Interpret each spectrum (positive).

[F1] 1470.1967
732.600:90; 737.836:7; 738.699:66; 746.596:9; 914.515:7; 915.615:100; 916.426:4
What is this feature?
Not annotated. It comes off at 1119 s.

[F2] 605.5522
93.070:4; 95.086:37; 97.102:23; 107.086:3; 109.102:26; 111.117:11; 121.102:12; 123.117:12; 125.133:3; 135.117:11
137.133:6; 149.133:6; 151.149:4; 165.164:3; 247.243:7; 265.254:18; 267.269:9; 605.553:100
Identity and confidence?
Ion C39H73O4+, likely [M+H-H2O]+ of C39H74O5; structure open. Class: Glycerolipids. Confidence 0.95. It comes off at 1129 s.
Peak formulas, by exact mass: m/z 605.553 C39H73O4+ precursor | m/z 267.269 C18H35O+ | m/z 265.254 C18H33O+ | m/z 247.243 C18H31+ | m/z 165.164 C12H21+ | m/z 151.149 C11H19+ | m/z 149.133 C11H17+ | m/z 137.133 C10H17+ | m/z 135.117 C10H15+ | m/z 125.133 C9H17+ | m/z 123.117 C9H15+ | m/z 121.102 C9H13+ | m/z 111.117 C8H15+ | m/z 109.102 C8H13+ | m/z 107.086 C8H11+ | m/z 97.102 C7H13+ | m/z 95.086 C7H11+ | m/z 93.070 C7H9+

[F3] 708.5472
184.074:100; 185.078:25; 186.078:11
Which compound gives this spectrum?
Not annotated. It comes off at 1098 s.

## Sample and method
Species: Homo sapiens
MS platform: LTQ Orbitrap Velos
Sample metadata: strain: HEK293T; time: 48 h; material: cells; treatment: viral protein S plasmid
Data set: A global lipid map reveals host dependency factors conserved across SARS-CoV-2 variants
